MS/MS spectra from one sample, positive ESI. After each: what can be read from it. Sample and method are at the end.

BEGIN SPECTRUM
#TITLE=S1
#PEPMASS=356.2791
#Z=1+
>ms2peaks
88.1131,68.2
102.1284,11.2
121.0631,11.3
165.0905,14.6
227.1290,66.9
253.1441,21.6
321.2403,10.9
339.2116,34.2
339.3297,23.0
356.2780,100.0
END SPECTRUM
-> The ion is C20H38NO4+. RT 8.9 min.
Fragment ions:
88.1131 C5H14N+
102.1284 C6H16N+
165.0905 C10H13O2+ loss of C10H25NO2
227.1290 C12H19O4+ loss of C8H19N
356.2780 precursor

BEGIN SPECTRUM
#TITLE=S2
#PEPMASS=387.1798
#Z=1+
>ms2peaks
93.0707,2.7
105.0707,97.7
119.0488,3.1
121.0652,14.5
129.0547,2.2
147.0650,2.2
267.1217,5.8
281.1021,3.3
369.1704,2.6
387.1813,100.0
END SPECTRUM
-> The ion is C22H27O6+. RT 0.6 min.
Fragment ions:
105.0707 C8H9+
121.0652 C8H9O+
267.1217 C14H19O5+ loss of C8H8O
387.1813 precursor

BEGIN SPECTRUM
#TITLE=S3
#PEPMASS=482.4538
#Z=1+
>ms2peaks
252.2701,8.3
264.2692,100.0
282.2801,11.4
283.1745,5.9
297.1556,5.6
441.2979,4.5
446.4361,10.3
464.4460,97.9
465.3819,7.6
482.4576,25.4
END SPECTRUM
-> Tentative: Cer 18:1;O2/12:0 (C30H59NO3, [M+H]+). Double-bond positions are not determined. Belongs to ceramide. RT 5.5 min.
Fragment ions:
252.2701 C17H34N+
264.2692 C18H34N+
282.2801 C18H36NO+
446.4361 C30H56NO+ loss of 2 H2O
482.4576 precursor

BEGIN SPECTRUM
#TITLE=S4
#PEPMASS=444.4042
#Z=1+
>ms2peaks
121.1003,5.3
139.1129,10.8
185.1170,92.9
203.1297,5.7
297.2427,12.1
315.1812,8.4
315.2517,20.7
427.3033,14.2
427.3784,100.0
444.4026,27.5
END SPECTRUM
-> Ion C26H54NO4+, likely [M+NH4]+ of C26H50O4; structure open. Class: Fatty Acyls. RT 5.5 min.
Fragment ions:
121.1003 C9H13+
185.1170 C10H17O3+
315.2517 C18H35O4+ loss of C8H19N
427.3784 C26H51O4+ loss of NH3
444.4026 precursor
Structure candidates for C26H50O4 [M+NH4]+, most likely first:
Dioctyl sebacate, CCCCCCCCOC(=O)CCCCCCCCC(=O)OCCCCCCCC: 0.30
bis (2ethylhexyl) sebacate, CCCCC(CC)COC(=O)CCCCCCCCC(=O)OCC(CC)CCCC: 0.09
bis(6-methylheptyl) decanedioate, CC(C)CCCCCOC(=O)CCCCCCCCC(=O)OCCCCCC(C)C: 0.07
something else: 0.54

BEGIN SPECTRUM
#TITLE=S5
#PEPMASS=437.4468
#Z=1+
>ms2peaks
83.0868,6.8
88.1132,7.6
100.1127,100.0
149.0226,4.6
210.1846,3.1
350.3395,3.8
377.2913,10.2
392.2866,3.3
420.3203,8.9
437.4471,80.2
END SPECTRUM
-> Ion C28H57N2O+, likely [M+H]+ of C28H56N2O; structure open. RT 4.5 min.
Fragment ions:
100.1127 C6H14N+
437.4471 precursor

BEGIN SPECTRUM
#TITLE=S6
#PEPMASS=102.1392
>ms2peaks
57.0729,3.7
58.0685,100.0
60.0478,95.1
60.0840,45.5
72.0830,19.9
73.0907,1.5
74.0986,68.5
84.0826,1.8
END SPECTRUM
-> No annotation. RT 10.6 min.

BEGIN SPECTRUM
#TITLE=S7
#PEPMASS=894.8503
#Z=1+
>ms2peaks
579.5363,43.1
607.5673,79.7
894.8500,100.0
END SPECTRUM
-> Ion C56H112NO6+, likely [M+NH4]+ of C56H108O6; structure open. Class: Glycerolipids. RT 11.1 min.
Fragment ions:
579.5363 C37H71O4+
607.5673 C39H75O4+
894.8500 precursor

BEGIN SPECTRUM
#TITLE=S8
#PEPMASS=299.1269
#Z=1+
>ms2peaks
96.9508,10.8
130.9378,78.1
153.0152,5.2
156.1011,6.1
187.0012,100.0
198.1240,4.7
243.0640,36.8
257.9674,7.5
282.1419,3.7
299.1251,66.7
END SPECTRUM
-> Ion C12H28O2PS2+, likely [M+H]+ of C12H27O2PS2; structure open. RT 3.6 min.
Fragment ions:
96.9508 H2O2PS+
130.9378 H4O2PS2+ loss of C12H24
187.0012 C4H12O2PS2+ loss of C8H16
243.0640 C8H20O2PS2+ loss of C4H8
299.1251 precursor
Structure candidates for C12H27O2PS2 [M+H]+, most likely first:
1-bis(butylsulfanyl)phosphoryloxybutane, CCCCOP(=O)(SCCCC)SCCCC: 0.08
CC(C)COP(=O)(SCC(C)C)SCC(C)C: 0.08
2-bis(butan-2-ylsulfanyl)phosphoryloxybutane, CCC(C)OP(=O)(SC(C)CC)SC(C)CC: 0.03
something else: 0.81

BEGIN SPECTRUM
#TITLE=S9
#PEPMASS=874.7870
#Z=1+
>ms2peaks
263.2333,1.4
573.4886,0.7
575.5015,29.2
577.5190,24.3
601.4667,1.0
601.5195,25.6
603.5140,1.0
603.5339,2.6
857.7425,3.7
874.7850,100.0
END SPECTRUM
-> Lipid: TG 52:3 (C55H100O6, [M+NH4]+). RT 10.4 min.
Fragment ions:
575.5015 C37H67O4+
577.5190 C37H69O4+
601.5195 C39H69O4+
603.5339 C39H71O4+
874.7850 precursor

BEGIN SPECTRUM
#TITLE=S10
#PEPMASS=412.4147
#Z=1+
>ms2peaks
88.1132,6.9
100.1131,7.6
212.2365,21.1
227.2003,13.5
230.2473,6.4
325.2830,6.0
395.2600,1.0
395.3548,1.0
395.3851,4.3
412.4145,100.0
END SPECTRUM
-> Ion C26H54NO2+, likely [M+H]+ of C26H53NO2; structure open. Class: Fatty Acyls. RT 5.8 min.
Fragment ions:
100.1131 C6H14N+
212.2365 C14H30N+
227.2003 C14H27O2+ loss of C12H27N
230.2473 C14H32NO+ loss of C12H22O
412.4145 precursor
Structure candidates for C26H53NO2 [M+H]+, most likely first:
N-dodecyl-N-(2-hydroxyethyl)dodecanamide, CCCCCCCCCCCCN(CCO)C(=O)CCCCCCCCCCC: 0.18
CCCCCCCCCCCCNCCOC(=O)CCCCCCCCCCC (in silico): 0.05
something else: 0.77

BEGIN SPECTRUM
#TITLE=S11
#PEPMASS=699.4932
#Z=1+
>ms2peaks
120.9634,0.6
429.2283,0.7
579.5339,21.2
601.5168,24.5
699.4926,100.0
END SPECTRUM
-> Ion C37H73NaO8P+, likely [M+Na]+ of C37H73O8P; structure open. Class: Glycerophospholipids. RT 6.8 min.
Fragment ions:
579.5339 C35H72NaO4+ loss of C2HO4P
601.5168 C37H70NaO4+ loss of H3PO4
699.4926 precursor

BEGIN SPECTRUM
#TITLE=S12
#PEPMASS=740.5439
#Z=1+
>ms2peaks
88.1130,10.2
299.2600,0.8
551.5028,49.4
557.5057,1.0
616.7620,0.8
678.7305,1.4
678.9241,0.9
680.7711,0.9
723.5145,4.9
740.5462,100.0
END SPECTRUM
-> Tentative composition C38H79NO10P+. RT 5.8 min.
Fragment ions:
551.5028 C35H67O4+ loss of C3H12NO6P
723.5145 C38H76O10P+ loss of NH3
740.5462 precursor

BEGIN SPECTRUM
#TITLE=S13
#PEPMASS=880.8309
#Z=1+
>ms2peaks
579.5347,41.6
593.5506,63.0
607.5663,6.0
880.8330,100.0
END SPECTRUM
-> Ion C55H110NO6+, likely [M+NH4]+ of C55H106O6; structure open. Class: Glycerolipids. RT 11.0 min.
Fragment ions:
579.5347 C37H71O4+
593.5506 C38H73O4+
607.5663 C39H75O4+
880.8330 precursor

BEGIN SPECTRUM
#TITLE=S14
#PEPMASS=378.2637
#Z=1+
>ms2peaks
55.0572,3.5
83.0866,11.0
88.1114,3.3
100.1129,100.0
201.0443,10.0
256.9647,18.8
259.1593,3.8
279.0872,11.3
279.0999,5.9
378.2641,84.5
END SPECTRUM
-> Ion C22H36NO4+, likely [M+H]+ of C22H35NO4; structure open. Class: Benzene and substituted derivatives. RT 1.1 min.
Fragment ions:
100.1129 C6H14N+
378.2641 precursor

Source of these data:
Material: lipid standards
Run type: standard
Method: positive mode
Data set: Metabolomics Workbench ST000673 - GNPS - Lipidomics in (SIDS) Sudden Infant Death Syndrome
